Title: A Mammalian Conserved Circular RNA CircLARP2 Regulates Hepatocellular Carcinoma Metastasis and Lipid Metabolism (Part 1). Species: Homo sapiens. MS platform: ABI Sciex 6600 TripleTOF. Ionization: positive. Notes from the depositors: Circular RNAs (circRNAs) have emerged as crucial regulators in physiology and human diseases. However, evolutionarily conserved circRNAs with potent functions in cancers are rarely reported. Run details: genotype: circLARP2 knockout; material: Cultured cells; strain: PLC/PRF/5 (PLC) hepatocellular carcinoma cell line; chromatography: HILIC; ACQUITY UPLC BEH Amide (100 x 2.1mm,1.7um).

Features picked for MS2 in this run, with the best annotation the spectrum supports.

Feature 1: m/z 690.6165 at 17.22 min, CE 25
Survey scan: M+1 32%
81.0701	28
83.0859	22
95.0855	42	C7H11+
97.1014	22
109.1013	44	C8H13+
121.1010	37
123.1168	24
133.1008	21
135.1166	103	C10H15+
147.1166	109	C11H15+
149.1321	41	C11H17+
161.1321	124	C12H17+
175.1478	68	C13H19+
179.1790	21
184.0727	138
189.1636	44	C14H21+
193.1944	24
203.1788	33
215.1792	34
229.1948	30
233.2257	40
243.2100	65	C18H27+
247.2421	36
257.2262	31
259.2428	34
273.2564	24
287.2724	46
369.3510	999	C27H45+
ID: Lipid: CE 20:4 (C47H76O2, [M+NH4]+).

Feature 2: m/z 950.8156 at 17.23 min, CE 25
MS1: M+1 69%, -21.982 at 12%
79.0547	106	C6H7+
81.0703	360	C6H9+
83.0859	235	C6H11+
85.1016	96	C6H13+
91.0545	135	C7H7+
93.0704	180	C7H9+
95.0858	472	C7H11+
97.1014	158	C7H13+
105.0701	121	C8H9+
107.0856	130	C8H11+
109.1013	265	C8H13+
117.0700	100	C9H9+
119.0853	144	C9H11+
121.1012	265	C9H13+
123.1167	134	C9H15+
131.0854	172	C10H11+
133.1011	137	C10H13+
135.1167	217	C10H15+
145.1009	109	C11H13+
147.1164	98	C11H15+
149.1325	85	C11H17+
159.1166	134	C12H15+
161.1322	85	C12H17+
171.1164	126	C13H15+
173.1321	111	C13H17+
201.1640	112	C15H21+
241.1947	96	C18H25+
265.2520	189	C18H33O+
313.2784	148
339.2933	236	C24H37N+•
549.4866	109	C35H65O4+
575.5014	104
577.5178	999	C37H69O4+
603.5341	479	C39H71O4+
651.5333	855	C43H71O4+
677.5489	349	C45H73O4+
ID: Ion formula C61H108NO6+; adduct and structure open. Class: Glycerolipids. Confidence 1.00.

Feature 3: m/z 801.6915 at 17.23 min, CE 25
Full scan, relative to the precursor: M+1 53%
81.0702	8	C6H9+
83.0859	7	C6H11+
85.1016	11	C6H13+
95.0858	16	C7H11+
97.1014	6	C7H13+
109.1012	9	C8H13+
123.1166	7	C9H15+
184.0729	28	C9H12O4+•
211.2052	8	C14H27O+
239.2372	11	C16H31O+
523.4713	97
545.4528	114	C33H62NaO4+
551.5029	50
573.4841	58	C35H66NaO4+
801.6920	999	C49H94NaO6+ precursor
ID: C49H94NaO6+; most likely C49H94O6 as [M+Na]+. No structure assigned. Class: Glycerolipids. Confidence 0.96.

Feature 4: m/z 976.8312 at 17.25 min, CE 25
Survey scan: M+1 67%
79.0546	85	C6H7+
81.0703	248	C6H9+
83.0859	135	C6H11+
91.0545	98	C7H7+
93.0702	111	C7H9+
95.0858	303	C7H11+
97.1015	130	C7H13+
105.0700	67	C8H9+
107.0857	104	C8H11+
109.1013	162	C8H13+
111.1171	68	C8H15+
117.0698	76	C9H9+
119.0854	97	C9H11+
121.1012	213	C9H13+
123.1166	69	C9H15+
131.0853	106	C10H11+
133.1010	93	C10H13+
135.1166	180	C10H15+
145.1010	84	C11H13+
147.1168	61	C11H15+
149.1322	98	C11H17+
157.1008	61	C12H13+
159.1166	84	C12H15+
161.1324	54	C12H17+
163.1478	51	C12H19+
171.1166	77	C13H15+
173.1322	82	C13H17+
185.1320	61	C14H17+
199.1475	59	C15H19+
241.1948	96	C18H25+
247.2408	64
265.2520	163	C18H33O+
321.2562	81
339.2924	318	C24H37N+•
603.5333	999	C39H71O4+
677.5489	687	C45H73O4+
ID: Ion formula C63H110NO6+; adduct and structure open. Class: Glycerolipids. Confidence 0.99.

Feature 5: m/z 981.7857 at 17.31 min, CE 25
81.0704	12	C6H9+
83.0857	7	C6H11+
93.0700	6	C7H9+
95.0858	14	C7H11+
97.1013	8	C7H13+
107.0856	7	C8H11+
121.1012	10	C9H13+
135.1168	7	C10H15+
184.0731	6
239.0944	6
265.2519	7	C18H33O+
299.0615	6
339.2894	8	C21H39O3+
379.2588	20
603.5317	35	C37H72NaO4+
625.5163	53	C39H70NaO4+
673.5176	6
677.5474	29	C43H74NaO4+
697.5147	6
699.5312	112	C45H72NaO4+
725.5468	10	C47H74NaO4+
981.7855	999	C63H106NaO6+ precursor
ID: Best ion formula, uncertain: C63H106NaO6+.

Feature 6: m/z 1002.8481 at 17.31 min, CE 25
79.0547	153	C6H7+
81.0703	482	C6H9+
83.0860	212	C6H11+
91.0547	180	C7H7+
93.0703	272	C7H9+
95.0858	541	C7H11+
97.1014	205	C7H13+
105.0700	164	C8H9+
107.0855	209	C8H11+
109.1014	349	C8H13+
117.0699	145	C9H9+
119.0856	183	C9H11+
121.1012	390	C9H13+
123.1167	162	C9H15+
131.0855	221	C10H11+
133.1009	233	C10H13+
135.1164	293	C10H15+
145.1008	193	C11H13+
147.1166	138	C11H15+
149.1321	152	C11H17+
159.1165	153	C12H15+
161.1317	159	C12H17+
171.1163	120	C13H15+
173.1319	126	C13H17+
175.1480	126	C13H19+
241.1949	127	C18H25+
265.2531	126	C18H33O+
339.2861	214
601.5185	193	C39H69O4+
627.5336	173	C41H71O4+
629.5490	999	C41H73O4+
655.5667	141	C43H75O4+
677.5492	373	C45H73O4+
679.5626	203
703.5640	451
705.5813	224	C47H77O4+
ID: triacylglycerol; TG 62:9; C65H108O6; [M+NH4]+.

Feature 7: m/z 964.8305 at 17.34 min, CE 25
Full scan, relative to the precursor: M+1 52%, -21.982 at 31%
79.0547	153	C6H7+
80.9483	212
81.0703	491	C6H9+
83.0859	328	C6H11+
91.0545	164	C7H7+
93.0701	199	C7H9+
95.0857	639	C7H11+
97.1014	309	C7H13+
105.0701	145	C8H9+
107.0856	207	C8H11+
109.1012	375	C8H13+
111.1169	142	C8H15+
117.0698	130	C9H9+
119.0857	148	C9H11+
121.1010	416	C9H13+
123.1166	184	C9H15+
131.0854	200	C10H11+
133.1010	183	C10H13+
135.1167	334	C10H15+
145.1010	165	C11H13+
149.1320	184	C11H17+
159.1163	158	C12H15+
173.1319	134	C13H17+
265.2519	189	C18H33O+
339.2913	272	C24H37N+•
563.5018	216
589.5178	625	C38H69O4+
591.5330	574
603.5337	188	C39H71O4+
617.5496	423	C40H73O4+
651.5330	337
665.5488	999	C44H73O4+
677.5476	205
679.5633	375
879.7388	680
906.7596	566
ID: Ion formula C62H110NO6+; adduct and structure open. Class: Glycerolipids. Confidence 0.99.

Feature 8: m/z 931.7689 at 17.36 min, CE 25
81.0703	11	C6H9+
83.0859	5	C6H11+
95.0860	10	C7H11+
97.1014	6	C7H13+
109.1010	7	C8H13+
121.1012	6	C9H13+
135.1167	5	C10H15+
329.2444	6	C20H34NaO2+
599.4996	7	C37H68NaO4+
603.5350	17	C39H71O4+
623.4982	10
625.5156	28	C39H70NaO4+
627.5337	34
629.5462	6
649.5153	85	C41H70NaO4+
651.5281	11
675.5295	7
677.5454	7
931.7698	999	C59H104NaO6+ precursor
ID: C59H104NaO6+; most likely C59H104O6 as [M+Na]+. No structure assigned. Class: Glycerolipids. Confidence 0.90.

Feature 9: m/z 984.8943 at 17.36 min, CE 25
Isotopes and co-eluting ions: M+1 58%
81.0701	29
85.1016	104	C6H13+
93.0701	21
95.0857	28
102.1279	999
131.0856	22
184.0731	40
609.5226	31
639.5675	78
699.5280	20
701.5444	22
727.5587	28
854.7244	93
ID: Ion formula C63H118NO6+; adduct and structure open. Class: Glycerolipids. Confidence 0.90.

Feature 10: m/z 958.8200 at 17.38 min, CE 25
79.0546	29
81.0703	77	C6H9+
83.0859	45	C6H11+
85.1016	81	C6H13+
88.1124	448	C5H14N+
91.0544	29
93.0700	39
95.0858	81	C7H11+
97.1014	38
102.1279	999	C6H16N+
105.0700	26
107.0855	34
109.1015	45	C8H13+
119.0855	35
121.1013	51	C9H13+
131.0856	27
133.1012	35
135.1166	33
184.0731	26
395.2563	36
396.2606	27
603.5320	27
604.5355	40
609.5257	26
613.5558	82	C41H73O3+
625.5161	46
626.5178	69
653.5499	42	C43H73O4+
654.5513	89
672.5031	21
673.5143	25
675.5298	168
676.5338	223
701.5459	92
ID: Ion formula C63H108NO5+; adduct and structure open. This ion alone may not settle the call. Confidence 0.92.

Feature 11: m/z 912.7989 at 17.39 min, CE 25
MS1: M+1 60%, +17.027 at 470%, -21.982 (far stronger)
79.0546	142	C6H7+
81.0703	409	C6H9+
83.0860	235	C6H11+
85.1016	172	C6H13+
91.0545	128	C7H7+
93.0701	199	C7H9+
95.0858	523	C7H11+
97.1016	263	C7H13+
105.0701	127	C8H9+
107.0855	180	C8H11+
109.1013	367	C8H13+
119.0855	208	C9H11+
121.1010	263	C9H13+
123.1168	151	C9H15+
131.0854	113	C10H11+
133.1011	156	C10H13+
135.1167	232	C10H15+
149.1322	110	C11H17+
203.1791	347	C15H23+
269.2247	208
279.2673	142
287.2358	165
313.2744	177	C19H37O3+
339.2889	264	C21H39O3+
351.2296	139
565.5170	188
577.5189	447	C37H69O4+
589.5178	225	C38H69O4+
591.5340	999	C38H71O4+
603.5337	265	C39H71O4+
611.4979	139
613.5176	343	C40H69O4+
625.5142	235
630.4957	135
630.6169	273	C42H80NO2+
639.5342	309	C42H71O4+
ID: Ion formula C58H106NO6+; adduct and structure open. Class: Glycerolipids. Confidence 0.99.

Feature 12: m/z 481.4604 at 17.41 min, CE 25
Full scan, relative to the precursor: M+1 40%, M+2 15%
81.0704	49	C6H9+
83.0861	47	C6H11+
85.1015	999	C6H13+
95.0858	81	C7H11+
97.1013	37
99.1169	157	C7H15+
109.1016	67	C8H13+
113.1322	76	C8H17+
123.1170	32
127.1477	44	C9H19+
141.1636	28
169.1951	29
183.1738	60	C12H23O+
225.2221	25
239.2378	23
241.2176	23
481.4614	979	C31H61O3+ precursor
ID: Precursor ion composition C31H61O3+; no structure assigned.

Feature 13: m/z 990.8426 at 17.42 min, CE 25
79.0545	112	C6H7+
81.0703	353	C6H9+
83.0859	206	C6H11+
91.0547	113	C7H7+
93.0702	156	C7H9+
95.0858	406	C7H11+
97.1015	202	C7H13+
102.1280	119
105.0700	95	C8H9+
107.0858	162	C8H11+
109.1013	234	C8H13+
111.1170	94	C8H15+
117.0705	82	C9H9+
119.0853	135	C9H11+
121.1011	249	C9H13+
123.1170	109	C9H15+
131.0852	122	C10H11+
133.1007	98	C10H13+
135.1167	209	C10H15+
145.1008	128	C11H13+
147.1164	106	C11H15+
149.1326	117	C11H17+
157.1019	79	C12H13+
159.1173	88	C12H15+
161.1317	104	C12H17+
171.1167	91	C13H15+
185.1326	80	C14H17+
241.1937	131
265.2542	80
339.2883	183
353.3038	120
589.5133	117
617.5490	999	C40H73O4+
677.5483	317
679.5677	82	C45H75O4+
691.5630	364
ID: Ion formula C64H112NO6+; adduct and structure open. Class: Glycerolipids. Confidence 0.96.

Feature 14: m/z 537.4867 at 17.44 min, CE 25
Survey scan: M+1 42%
81.0702	97	C6H9+
83.0859	97	C6H11+
85.0649	5
85.1015	151	C6H13+
95.0858	180	C7H11+
97.1013	53	C7H13+
99.1171	16	C7H15+
109.1012	135	C8H13+
111.1170	35	C8H15+
113.1321	5
123.1168	73	C9H15+
125.1320	15	C9H17+
127.1479	6
137.1320	40	C10H17+
151.1478	17	C11H19+
165.1632	6
207.2108	9	C15H27+
211.2045	19
221.2259	8	C16H29+
225.2205	77	C15H29O+
239.2363	54	C16H31O+
253.2502	7
537.4860	999	C34H65O4+ precursor
ID: Precursor ion composition C34H65O4+; no structure assigned.

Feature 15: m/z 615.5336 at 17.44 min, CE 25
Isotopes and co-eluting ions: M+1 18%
79.0547	28	C6H7+
81.0703	202	C6H9+
83.0859	113	C6H11+
85.1016	18	C6H13+
91.0546	14	C7H7+
93.0701	50	C7H9+
95.0858	248	C7H11+
97.1014	106	C7H13+
99.0806	13	C6H11O+
105.0698	16	C8H9+
107.0856	47	C8H11+
109.1012	153	C8H13+
111.0808	14	C7H11O+
111.1169	45	C8H15+
119.0856	19	C9H11+
121.1011	113	C9H13+
123.1168	86	C9H15+
133.1010	20	C10H13+
135.1166	101	C10H15+
137.1322	37	C10H17+
147.1165	34	C11H15+
149.1322	58	C11H17+
151.1478	26	C11H19+
161.1321	35	C12H17+
163.1479	32	C12H19+
165.1635	13	C12H21+
175.1477	26	C13H19+
177.1631	18	C13H21+
263.2364	23	C18H31O+
265.2494	28
277.2520	22	C19H33O+
279.2673	24
339.2891	17	C21H39O3+
369.3501	33
370.3541	65
615.5326	999	C40H71O4+ precursor
ID: Ion formula C40H71O4+; adduct and structure open. Class: Glycerolipids. Confidence 0.92.

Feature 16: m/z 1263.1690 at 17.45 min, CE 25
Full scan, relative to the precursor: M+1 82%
95.0858	27
109.1016	21
135.1166	56	C10H15+
147.1166	69	C11H15+
149.1321	28
161.1322	74	C12H17+
175.1477	40	C13H19+
189.1637	29
203.1789	25
215.1792	23
233.2257	29
243.2104	40	C18H27+
257.2264	25
259.2415	25
287.2726	26
369.3507	999	C27H45+
ID: Lipid CE 16:1 (C43H74O2, [2M+NH4]+); chains and positions are not fixed. This ion alone may not settle the call. Confidence 0.91.

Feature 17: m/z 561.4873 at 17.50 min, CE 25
79.0544	34	C6H7+
81.0703	283	C6H9+
83.0859	471	C6H11+
85.1015	579	C6H13+
93.0704	66	C7H9+
95.0858	328	C7H11+
97.0645	28	C6H9O+
97.1014	472	C7H13+
99.1171	90
107.0855	65	C8H11+
109.1012	220	C8H13+
111.0800	23	C7H11O+
111.1169	221	C8H15+
113.1327	43
121.1012	193	C9H13+
123.1168	133	C9H15+
125.1321	49
127.1479	23
135.1167	160	C10H15+
137.1319	59	C10H17+
141.1630	29
149.1321	95	C11H17+
151.1475	41	C11H19+
155.1786	20
163.1472	34
169.1938	18
177.1624	28
219.2096	37
233.2249	19
237.2206	61
245.2250	23
251.2361	50
263.2361	22
279.2669	27
307.2959	18
561.4950	999
ID: [2M+H]+ of C18H32O2. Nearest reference: FA 18:2; the fit is partial. Belongs to fatty acid.

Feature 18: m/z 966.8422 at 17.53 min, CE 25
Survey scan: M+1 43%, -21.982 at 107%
80.9482	186
81.0703	388	C6H9+
83.0860	239	C6H11+
93.0702	130	C7H9+
95.0858	482	C7H11+
97.1014	202	C7H13+
102.1279	248
107.0855	120	C8H11+
109.1012	323	C8H13+
111.1170	99	C8H15+
119.0858	91	C9H11+
121.1012	273	C9H13+
123.1167	152	C9H15+
131.0855	97	C10H11+
133.1014	108	C10H13+
135.1167	236	C10H15+
145.1012	93	C11H13+
149.1323	122	C11H17+
265.2523	143	C18H33O+
339.2895	122	C21H39O3+
341.2827	159
343.3001	88	C24H39O+
589.5182	314	C38H69O4+
591.5333	551	C38H71O4+
601.5181	110	C39H69O4+
603.5332	127	C39H71O4+
617.5486	335
621.5708	107
641.5476	102
653.5487	262	C43H73O4+
667.5649	999	C44H75O4+
669.5818	115	C44H77O4+
679.5650	367	C45H75O4+
681.5795	224
881.7574	240	C57H101O6+
908.7737	384	C58H102NO6+
ID: Ion formula C62H112NO6+; adduct and structure open. Class: Glycerolipids. Confidence 0.98.
